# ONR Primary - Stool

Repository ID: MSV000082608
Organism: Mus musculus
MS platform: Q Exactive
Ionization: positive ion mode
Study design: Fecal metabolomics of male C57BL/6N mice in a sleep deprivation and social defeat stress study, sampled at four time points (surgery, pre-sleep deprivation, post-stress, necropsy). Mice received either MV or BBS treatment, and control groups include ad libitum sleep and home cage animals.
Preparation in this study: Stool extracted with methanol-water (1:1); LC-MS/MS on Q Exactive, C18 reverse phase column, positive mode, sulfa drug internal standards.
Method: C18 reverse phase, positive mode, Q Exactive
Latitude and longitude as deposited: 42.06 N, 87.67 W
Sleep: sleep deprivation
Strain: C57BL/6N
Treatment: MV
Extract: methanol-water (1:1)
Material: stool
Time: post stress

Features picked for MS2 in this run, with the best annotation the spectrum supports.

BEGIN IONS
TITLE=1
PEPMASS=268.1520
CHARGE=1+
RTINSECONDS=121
62.0790 6
72.0810 7 C4H10N+ loss of C8H13NaO4
74.0603 8 C3H8NO+ loss of C9H15NaO3
84.0809 11 C5H10N+ loss of C7H13NaO4
84.1094 5
85.0399 6
86.0964 6 C5H12N+ loss of C7H11NaO4
92.0881 4
110.0710 7
150.9150 4
250.1442 9
268.1512 100 C12H23NNaO4+ (precursor)
END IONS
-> Composition C12H23NNaO4+; not identified further. This ion alone may not settle the call. Estimated probability 0.98.

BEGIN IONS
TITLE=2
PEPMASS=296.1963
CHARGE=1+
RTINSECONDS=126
55.0547 7 C4H7+
62.0787 3
70.0654 4 C4H8N+
72.0805 3
83.0607 5 C4H7N2+
84.0809 20 C5H10N+
86.0966 7 C5H12N+
95.0603 32 C5H7N2+
96.0443 4
110.0712 100 C5H8N3+ loss of C10H18O3
112.0870 4 C5H10N3+ loss of C10H16O3
120.9875 3
128.9620 3
130.0865 4
136.0759 4
154.8083 3
156.0768 17 C6H10N3O2+ loss of C9H16O
158.1178 6 C8H16NO2+ loss of C7H10N2O
192.1494 70 C11H18N3+ loss of C4H8O3
193.1530 16
195.1129 21 C10H15N2O2+ loss of C5H11NO
220.1453 4
250.1909 47 C14H24N3O+ loss of CH2O2
296.1980 86 C15H26N3O3+ (precursor)
END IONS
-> Composition C15H26N3O3+; not identified further. Class: Carboxylic acids and derivatives. Estimated probability 1.00.

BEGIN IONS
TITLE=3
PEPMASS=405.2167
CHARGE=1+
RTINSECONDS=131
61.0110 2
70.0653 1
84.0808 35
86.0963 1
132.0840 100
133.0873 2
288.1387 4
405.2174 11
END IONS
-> No confident match or formula.

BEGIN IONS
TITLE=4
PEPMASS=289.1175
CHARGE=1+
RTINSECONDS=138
70.0654 36 C4H8N+
72.0811 7 C4H10N+
76.9797 6
84.0446 8 C4H6NO+
84.0808 52 C5H10N+
86.0964 14 C5H12N+
95.0603 6 C5H7N2+ loss of C10H10O4
100.0754 6 C5H10NO+ loss of C10H7NO3
102.9500 6
126.0540 8 C6H8NO2+ loss of C9H9NO2
128.0706 9 C6H10NO2+ loss of C9H7NO2
130.1221 48
138.0541 6 C7H8NO2+ loss of C8H9NO2
146.0597 12 C9H8NO+ loss of C6H9NO3
170.0959 63 C12H12N+ loss of C3H5NO4
180.0807 14 C13H10N+ loss of C2H7NO4
182.0959 7 C13H12N+ loss of C2H5NO4
188.0701 10 C11H10NO2+ loss of C4H7NO2
210.0912 10 C14H12NO+ loss of CH5NO3
216.1017 100 C13H14NO2+ loss of C2H3NO2
230.1391 8
242.1742 14
244.0069 8
248.0215 21
266.0331 42
272.0919 36 C15H14NO4+ loss of NH3
289.1174 37 C15H17N2O4+ (precursor)
END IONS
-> Ion C15H17N2O4+, likely [M+H]+ of C15H16N2O4; structure open. Estimated probability 0.83.
Candidates for C15H16N2O4 [M+H]+, with the chance of each: O=C(O)CCC1NC(C(=O)O)Cc2c1[nH]c1ccccc21, p=0.26; not listed, p=0.74

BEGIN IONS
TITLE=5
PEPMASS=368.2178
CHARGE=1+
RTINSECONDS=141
58.0655 4
67.0545 1
70.0654 4
72.0809 2
77.9047 1
83.0605 1 C4H7N2+
84.0808 6
86.0962 2
93.0448 1 C5H5N2+
95.0602 6 C5H7N2+
95.0855 1
110.0712 42 C5H8N3+
111.0554 1
112.0868 5 C5H10N3+
116.0705 1
119.0854 1
135.1167 2
156.0765 15 C6H10N3O2+
195.0650 2
255.0942 1
262.0231 1
264.1703 2
304.2012 2
322.2118 33 C17H28N3O3+ loss of CH2O2
324.2275 2 C17H30N3O3+ loss of CO2
368.2177 100 C18H30N3O5+ (precursor)
END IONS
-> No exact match. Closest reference: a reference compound, CCCCCCCC(C)NC(Cc1cnc[nH]1)C(=O)O ([M+H]+ 282.2176), shifted by +86.0004 (+C3H2O3). Ion C18H30N3O5+, neutral C18H29N3O5. The scaffold is a hypothesis.

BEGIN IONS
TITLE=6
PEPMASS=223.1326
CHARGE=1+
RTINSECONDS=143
81.0700 23 C6H9+ loss of C7H10O3
83.0494 19 C5H7O+ loss of C8H12O2
84.0809 10
93.0698 23 C7H9+ loss of C6H10O3
95.0858 20 C7H11+ loss of C6H8O3
98.0598 6
107.0855 31 C8H11+ loss of C5H8O3
108.0805 8
109.1013 9 C8H13+ loss of C5H6O3
111.0806 7 C7H11O+ loss of C6H8O2
117.0696 8 C9H9+ loss of C4H10O3
119.0855 7 C9H11+ loss of C4H8O3
121.1014 11 C9H13+ loss of C4H6O3
123.0806 23 C8H11O+ loss of C5H8O2
123.9880 6
125.0957 9 C8H13O+ loss of C5H6O2
131.0856 9 C10H11+ loss of C3H8O3
133.1014 6 C10H13+ loss of C3H6O3
135.0801 11 C9H11O+ loss of C4H8O2
135.1168 23 C10H15+ loss of C3H4O3
145.1012 8 C11H13+ loss of C2H6O3
149.0962 6 C10H13O+ loss of C3H6O2
149.1322 9 C11H17+ loss of C2H2O3
159.1164 24 C12H15+ loss of CH2O2 + H2O
162.1279 6
163.0757 11 C10H11O2+ loss of C3H8O
163.1117 11 C11H15O+ loss of C2H4O2
177.0912 28 C11H13O2+ loss of C2H6O
177.1272 34 C12H17O+ loss of CH2O2
181.0856 8 C10H13O3+ loss of C3H6
187.1111 6 C13H15O+ loss of 2 H2O
195.1022 11 C11H15O3+ loss of C2H4
203.0485 7
205.0875 7
205.1229 18 C13H17O2+ loss of H2O
223.1321 100 C13H19O3+ (precursor)
END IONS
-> Formula only (level 4): ion C13H19O3+; adduct uncertain.

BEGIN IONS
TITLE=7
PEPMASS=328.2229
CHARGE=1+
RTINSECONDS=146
70.0654 72 C4H8N+
72.0810 10 C4H10N+
84.0810 41 C5H10N+
86.0965 100 C5H12N+
100.0753 6 C5H10NO+
110.0714 5 C5H8N3+
116.0706 70 C5H10NO2+
123.0437 23 C7H7O2+
124.0758 6 C7H10NO+
130.0857 6 C6H12NO2+ loss of C10H18N2O2
136.0750 7 C8H10NO+ loss of C8H20N2O3
137.0232 7 C7H5O3+ loss of C9H25N3O
152.0703 7 C8H10NO2+ loss of C8H20N2O2
169.1341 6 C9H17N2O+ loss of C7H13NO3
196.1330 12 C11H18NO2+ loss of C5H12N2O2
197.0934 6
200.1010 5
209.0284 6
213.1598 69 C11H21N2O2+ loss of C5H9NO2
215.1382 9 C10H19N2O3+ loss of C6H11NO
229.1544 8 C11H21N2O3+ loss of C5H9NO
235.1132 6
310.1317 9
311.1588 26
311.1924 7
328.2203 23 C16H30N3O4+ (precursor)
END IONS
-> Ion C16H30N3O4+, likely [M+H]+ of C16H29N3O4; structure open. Class: Carboxylic acids and derivatives. Estimated probability 0.83.
Candidates for C16H29N3O4 [M+H]+, with the chance of each: Leu-Val-Pro, CC(C)CC(N)C(=O)NC(C(=O)N1CCCC1C(=O)O)C(C)C, p=0.06; Ile-Val-Pro, CCC(C)C(N)C(=O)NC(C(=O)N1CCCC1C(=O)O)C(C)C, p=0.05; not listed, p=0.89

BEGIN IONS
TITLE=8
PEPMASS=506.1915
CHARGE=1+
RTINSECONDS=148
70.0655 8 C4H8N+
72.0809 2
84.0808 11 C5H10N+
86.0964 3
95.0845 2
116.0706 3
119.0489 3
119.0729 34 C8H9N+•
120.0802 3
130.0861 2
135.0678 2
136.0757 27 C8H10NO+
146.0605 7 C9H8NO+
150.0552 2
160.0751 2
176.0695 2
252.1027 8 C16H14NO2+
254.1165 20 C16H16NO2+
256.0962 3
269.1279 43 C16H17N2O2+
270.1307 3
280.0971 3
298.1068 13 C17H16NO4+
315.1331 100 C17H19N2O4+ loss of C10H9NO3
316.1364 10
412.2218 2
432.1900 2
433.1770 7 C25H25N2O5+ loss of C2H3NO2
443.1619 2
461.1736 6
478.1964 9 C26H28N3O6+ loss of CO
END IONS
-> Ion C27H28N3O7+, likely [M+H]+ of C27H27N3O7; structure open. Class: Carboxylic acids and derivatives. Estimated probability 0.97.
Candidates for C27H27N3O7 [M+H]+, with the chance of each: NC1Cc2ccc(O)c(c2)Oc2ccc(cc2)CC(C(=O)O)NC(=O)C(Cc2ccc(O)cc2)NC1=O (in silico), p=0.14; NC1Cc2ccc(cc2)Oc2cc(ccc2O)CC(C(=O)O)N=C(O)C(Cc2ccc(O)cc2)N=C1O (in silico), p=0.03; not listed, p=0.83
